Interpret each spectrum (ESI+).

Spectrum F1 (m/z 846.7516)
91.054:402 C7H7+
93.069:902 C7H9+
95.085:2881 C7H11+
97.101:856 C7H13+
107.085:887 C8H11+
109.101:2024 C8H13+
111.117:526 C8H15+
119.085:369
121.101:1656 C9H13+
123.117:1356 C9H15+
133.101:430 C10H13+
135.117:1278 C10H15+
137.132:781 C10H17+
147.117:525 C11H15+
149.132:765 C11H17+
151.148:413 C11H19+
161.132:547 C12H17+
163.148:1411 C12H19+
173.133:361
177.164:497 C13H21+
239.237:1995 C16H31O+
243.210:1350 C18H27+
261.221:920 C18H29O+
263.237:483 C18H31O+
265.252:715 C18H33O+
285.242:413 C17H33O3+
313.274:4060 C19H37O3+
339.290:453 C21H39O3+
523.472:838 C33H63O4+
547.472:3186 C35H63O4+
549.487:3533 C35H65O4+
551.503:8730 C35H67O4+
573.487:10000 C37H65O4+
575.503:2605 C37H67O4+
577.518:2815 C37H69O4+
601.519:1081 C39H69O4+
-> [M+NH4]+ of TG 50:3, C53H96O6 (rule-based lipid annotation). Sum composition; the individual chains are not resolved. tR 27.3 min.

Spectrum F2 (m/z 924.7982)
287.282:271
313.310:498 C20H41O2+
339.327:436
575.530:934
577.537:3079
601.581:1843 C40H75NO2+•
603.531:5605
604.439:291
625.544:4299 C41H71NO3+•
626.450:213
627.556:787 C38H75O6+
651.553:3479 C40H75O6+
889.806:701
907.796:10000 C59H105NO5+•
908.760:663
-> Composition C59H106NO6+; not identified further. Class: Glycerolipids. tR 27.4 min.

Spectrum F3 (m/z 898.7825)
269.261:251
287.259:536 C17H35O3+
313.311:281
339.279:288
575.612:2211 C40H79O+
577.505:10000 C36H67NO4+•
578.397:760
599.491:1934 C38H65NO4+•
601.523:746
603.531:875
625.523:2275
863.739:558
881.743:6313
882.686:725
-> Composition C57H104NO6+; not identified further. Class: Glycerolipids. tR 27.4 min.

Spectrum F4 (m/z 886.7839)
93.070:576 C7H9+
95.085:2323 C7H11+
97.101:837 C7H13+
107.086:394
109.101:1561 C8H13+
111.117:379
119.086:280
121.101:1221 C9H13+
123.117:1060 C9H15+
133.101:414 C10H13+
135.117:1272 C10H15+
137.132:660 C10H17+
147.117:313
149.132:778 C11H17+
151.148:356
161.132:503 C12H17+
163.148:418 C12H19+
175.148:378
177.163:276
233.227:308
245.227:571 C18H29+
251.237:554 C17H31O+
253.252:304
263.237:1615 C18H31O+
265.253:817 C18H33O+
327.289:315
337.273:483 C21H37O3+
339.289:417 C21H39O3+
587.503:4158 C38H67O4+
589.519:10000 C38H69O4+
590.518:271
591.534:946 C38H71O4+
599.503:3813 C39H67O4+
601.519:3555 C39H69O4+
603.534:478 C39H71O4+
613.521:352
-> Level 3: TG 53:4 | C56H100O6 | [M+NH4]+. tR 27.4 min.

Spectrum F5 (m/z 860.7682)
93.069:562 C7H9+
95.085:2634 C7H11+
97.101:925 C7H13+
107.085:551 C8H11+
109.101:2094 C8H13+
111.117:599 C8H15+
121.101:1801 C9H13+
123.117:1296 C9H15+
133.101:446 C10H13+
135.117:1610 C10H15+
137.132:789 C10H17+
149.132:914 C11H17+
151.148:530 C11H19+
163.148:501 C12H19+
205.195:432 C15H25+
225.221:622 C15H29O+
239.237:458 C16H31O+
245.226:472 C18H29+
247.242:517 C18H31+
251.237:576 C17H31O+
263.237:1182 C18H31O+
265.252:1797 C18H33O+
299.258:414 C18H35O3+
313.273:471 C19H37O3+
337.274:382
339.289:2296 C21H39O3+
561.488:8438 C36H65O4+
563.503:10000 C36H67O4+
565.518:519 C36H69O4+
573.487:995 C37H65O4+
575.503:3672 C37H67O4+
577.518:693 C37H69O4+
587.503:3882 C38H67O4+
589.519:1208 C38H69O4+
601.519:5684 C39H69O4+
603.534:2700 C39H71O4+
-> Level 3: TG 51:3 | C54H98O6 | [M+NH4]+. tR 27.4 min.

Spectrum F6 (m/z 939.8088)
95.085:4627 C7H11+
106.022:3478
120.018:3133
127.086:3218 C6H11N2O+
349.824:3560
426.359:3118 C25H48NO4+
457.978:2977
549.560:3127 C37H73O2+
590.525:3568 C38H70O4+•
642.554:10000
693.274:3457
721.683:3474
750.098:3664
808.108:3337
-> Composition C59H107N2O6+; not identified further. This ion alone may not settle the call. tR 27.4 min.

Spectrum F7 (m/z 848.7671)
95.085:1033 C7H11+
97.101:608 C7H13+
109.101:799 C8H13+
111.117:389
121.101:658 C9H13+
123.117:552 C9H15+
135.117:769 C10H15+
137.132:318
149.132:385
211.206:421 C14H27O+
237.221:500 C16H29O+
239.237:315
247.242:432 C18H31+
265.252:1481 C18H33O+
339.289:259
549.487:10000 C35H65O4+
575.503:3489 C37H67O4+
577.519:2964 C37H69O4+
603.534:3267 C39H71O4+
-> triacylglycerol; TG 50:2; C53H98O6; [M+NH4]+. tR 27.4 min.

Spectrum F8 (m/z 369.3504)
95.085:763 C7H11+
97.101:312 C7H13+
107.085:273 C8H11+
109.101:1014 C8H13+
111.117:285 C8H15+
119.085:264 C9H11+
121.101:481 C9H13+
123.117:541 C9H15+
133.101:380 C10H13+
135.117:1510 C10H15+
147.117:2078 C11H15+
149.132:866 C11H17+
161.132:2125 C12H17+
163.148:455 C12H19+
175.148:938 C13H19+
177.164:235 C13H21+
179.179:219 C13H23+
189.164:640 C14H21+
193.195:238 C14H25+
201.164:391 C15H21+
203.179:591 C15H23+
205.195:285 C15H25+
215.179:784 C16H23+
217.195:365 C16H25+
219.211:334 C16H27+
229.195:453 C17H25+
233.226:562 C17H29+
243.210:810 C18H27+
245.226:222 C18H29+
247.242:340 C18H31+
257.226:612 C19H29+
259.242:835 C19H31+
261.257:220 C19H33+
273.257:425 C20H33+ (loss of C7H12)
287.273:563 C21H35+ (loss of C6H10)
369.351:10000 C27H45+ (precursor)
-> Composition C27H45+; not identified further. Class: Steroids and steroid derivatives. tR 27.5 min.

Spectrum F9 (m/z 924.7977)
91.054:1978 C7H7+
93.069:1098 C7H9+
95.085:2603 C7H11+
97.101:1060 C7H13+
105.070:1503 C8H9+
107.085:958 C8H11+
109.101:1726 C8H13+
117.070:1152 C9H9+
119.085:2147 C9H11+
121.101:2010 C9H13+
123.117:984 C9H15+
131.085:1423 C10H11+
133.101:2333 C10H13+
135.117:1538 C10H15+
145.101:1053 C11H13+
147.117:1161 C11H15+
149.132:859 C11H17+
157.101:789 C12H13+
161.132:925 C12H17+
171.116:1072 C13H15+
175.148:853 C13H19+
185.132:797 C14H17+
189.163:764 C14H21+
203.179:3684 C15H23+
265.252:1522 C18H33O+
269.226:1801 C20H29+
287.237:1171 C20H31O+
337.274:1342 C21H37O3+
339.289:2861 C21H39O3+
341.305:1978 C21H41O3+
577.518:1266 C37H69O4+
603.534:10000 C39H71O4+
623.503:1082 C41H67O4+
625.518:2874 C41H69O4+
627.534:1437 C41H71O4+
651.533:754 C43H71O4+
-> [M+NH4]+ of TG 56:6, C59H102O6 (rule-based lipid annotation). tR 27.5 min.

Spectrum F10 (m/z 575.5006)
91.054:227 C7H7+
93.070:673 C7H9+
95.085:4177 C7H11+
97.101:1499 C7H13+
99.080:176 C6H11O+
105.069:345 C8H9+
107.085:756 C8H11+
109.101:2683 C8H13+
111.080:151
111.117:409 C8H15+
119.086:327 C9H11+
121.101:1617 C9H13+
123.117:1675 C9H15+
133.101:403 C10H13+
135.117:1279 C10H15+
137.132:1119 C10H17+
139.111:215 C9H15O+
147.117:517 C11H15+
149.132:855 C11H17+
151.148:430 C11H19+
153.127:133
161.133:546 C12H17+
163.148:522 C12H19+
165.163:225 C12H21+
175.148:316 C13H19+
177.163:143
189.163:170 C14H21+
219.210:256 C16H27+
221.225:164
237.222:327
239.236:1021 C16H31O+
245.225:487 C18H29+
263.236:1558 C18H31O+
265.253:301 C18H33O+
313.272:151
575.503:10000 C37H67O4+ (precursor)
-> Likely formula C37H68O5 ([M+H-H2O]+, ion C37H67O4+). Class: Glycerolipids. tR 27.6 min.

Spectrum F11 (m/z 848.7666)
93.069:220
95.085:1553 C7H11+
97.101:643 C7H13+
109.101:1034 C8H13+
121.101:478 C9H13+
123.117:778 C9H15+
135.117:450 C10H15+
137.132:509 C10H17+
149.132:253
151.148:201
219.212:218
237.221:217
239.236:917 C16H31O+
245.227:246
263.236:638 C18H31O+
265.253:547 C18H33O+
313.273:564 C19H37O3+
549.486:3916 C35H65O4+
551.503:5132 C35H67O4+
575.503:10000 C37H67O4+
577.519:2123 C37H69O4+
603.532:1154 C39H71O4+
-> Level 3: TG 50:2 | C53H98O6 | [M+NH4]+. tR 27.6 min.

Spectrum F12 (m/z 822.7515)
95.085:1581 C7H11+
97.101:561 C7H13+
109.101:1200 C8H13+
111.117:444 C8H15+
121.101:453 C9H13+
123.117:866 C9H15+
135.117:476 C10H15+
137.132:467 C10H17+
149.132:244
151.148:213
211.206:858 C14H27O+
237.221:221
239.237:994 C16H31O+
247.242:317
265.252:927 C18H33O+
285.242:242
313.274:634 C19H37O3+
521.456:395
523.471:7314 C33H63O4+
549.487:10000 C35H65O4+
551.503:2352 C35H67O4+
577.518:5703 C37H69O4+
-> Level 3: TG 48:1 | C51H96O6 | [M+NH4]+. tR 27.6 min.

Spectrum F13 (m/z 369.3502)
95.085:478 C7H11+
97.101:208 C7H13+
109.101:640 C8H13+
111.117:201 C8H15+
121.101:306 C9H13+
123.117:350 C9H15+
133.101:270 C10H13+
135.117:1071 C10H15+
137.132:178 C10H17+
147.117:1373 C11H15+
149.132:588 C11H17+
161.132:1454 C12H17+
163.148:292 C12H19+
165.164:153 C12H21+
175.148:671 C13H19+
177.164:158 C13H21+
179.179:163 C13H23+
189.164:443 C14H21+
193.195:159 C14H25+
201.164:277 C15H21+
203.180:411 C15H23+
205.195:232 C15H25+
215.179:512 C16H23+
217.195:240 C16H25+
219.211:260 C16H27+
229.195:317 C17H25+
233.226:436 C17H29+
243.211:574 C18H27+
245.226:160 C18H29+
247.242:322 C18H31+
257.226:484 C19H29+
259.242:596 C19H31+
261.257:151 C19H33+
273.257:357 C20H33+ (loss of C7H12)
287.273:430 C21H35+ (loss of C6H10)
369.352:10000 C27H45+ (precursor)
-> Composition C27H45+; not identified further. Class: Steroids and steroid derivatives. tR 27.7 min.

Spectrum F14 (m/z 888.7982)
93.070:374
95.085:1980 C7H11+
97.101:1028 C7H13+
107.085:317
109.101:1366 C8H13+
111.117:558 C8H15+
121.101:1180 C9H13+
123.117:849 C9H15+
135.117:1120 C10H15+
137.132:575 C10H17+
149.132:574 C11H17+
151.148:351
153.127:265
163.148:268
165.163:213
177.164:222
245.226:249
247.242:590 C18H31+
251.237:327
263.237:751 C18H31O+
265.252:1698 C18H33O+
327.289:266
339.289:438 C21H39O3+
589.519:10000 C38H69O4+
591.535:4810 C38H71O4+
601.519:4197 C39H69O4+
603.534:2847 C39H71O4+
-> [M+NH4]+ of TG 53:3, C56H102O6 (rule-based lipid annotation). Sum composition; the individual chains are not resolved. tR 27.7 min.

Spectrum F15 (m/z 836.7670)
95.085:1655 C7H11+
96.904:245
97.101:542 C7H13+
109.101:1097 C8H13+
111.117:367
121.101:514 C9H13+
123.117:653 C9H15+
135.117:506 C10H15+
137.132:472 C10H17+
149.131:330
163.885:254
225.221:526 C15H29O+
239.237:911 C16H31O+
246.138:280
247.239:392
265.253:1147 C18H33O+
293.257:262
295.014:299
339.288:399
373.887:246
537.487:8584 C34H65O4+
549.485:1646 C35H65O4+
551.505:1337
558.136:222
563.503:10000 C36H67O4+
565.515:340
577.519:6792 C37H69O4+
591.534:1279 C38H71O4+
638.626:244
659.764:231
-> Level 3: TG 49:1 | C52H98O6 | [M+NH4]+. Only the total of carbons and double bonds is known. tR 27.7 min.

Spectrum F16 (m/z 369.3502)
95.085:473 C7H11+
97.101:185 C7H13+
107.085:157 C8H11+
109.101:625 C8H13+
111.117:199 C8H15+
121.101:301 C9H13+
123.117:434 C9H15+
133.101:262 C10H13+
135.117:1068 C10H15+
137.132:170 C10H17+
147.117:1428 C11H15+
149.132:633 C11H17+
151.148:142 C11H19+
161.132:1459 C12H17+
163.148:320 C12H19+
165.164:158 C12H21+
175.148:706 C13H19+
179.179:186 C13H23+
189.164:500 C14H21+
193.195:160 C14H25+
201.164:257 C15H21+
203.179:477 C15H23+
205.195:244 C15H25+
215.179:548 C16H23+
217.195:258 C16H25+
219.211:260 C16H27+
229.195:340 C17H25+
233.226:455 C17H29+
243.210:638 C18H27+
245.227:158 C18H29+
247.242:293 C18H31+
257.226:485 C19H29+
259.242:562 C19H31+
273.257:324 C20H33+ (loss of C7H12)
287.273:416 C21H35+ (loss of C6H10)
369.351:10000 C27H45+ (precursor)
-> Composition C27H45+; not identified further. Class: Steroids and steroid derivatives. tR 27.8 min.

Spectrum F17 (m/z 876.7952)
95.085:1027 C7H11+
97.101:529 C7H13+
105.880:280
109.101:1320 C8H13+
115.988:315
121.101:434 C9H13+
130.921:306
135.117:740 C10H15+
137.132:387
147.890:249
149.132:562 C11H17+
167.087:306
231.021:277
234.742:312
247.242:525 C18H31+
265.252:1733 C18H33O+
352.340:314
385.114:307
495.189:353
535.661:317
539.859:315
576.507:503
577.517:10000 C37H69O4+
578.520:500
579.519:605
585.674:272
602.510:509
603.533:5850 C39H71O4+
674.610:307
709.956:334
876.806:503 C55H106NO6+ (precursor)
-> Lipid: TG 52:2 (C55H102O6, [M+NH4]+). tR 27.9 min.

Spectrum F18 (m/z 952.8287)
287.224:253
313.237:408 C18H33O4+
339.302:290
341.271:207
577.522:595
603.538:1287 C42H69NO+•
605.555:2783
625.514:964
627.576:226
629.558:442
631.581:4004 C45H75O+
651.530:2869
653.549:3884 C43H73O4+
655.580:481
679.551:584
917.800:609
935.805:10000 C61H107O6+ (loss of NH3)
-> triacylglycerol; TG 58:6; C61H106O6; [M+NH4]+. tR 27.9 min.

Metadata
Species: Homo sapiens
Sample metadata: method: LC-MS positive mode, Orbitrap Velos, CSH column; material: plasma; extract: modified Folch chloroform/methanol
Dataset: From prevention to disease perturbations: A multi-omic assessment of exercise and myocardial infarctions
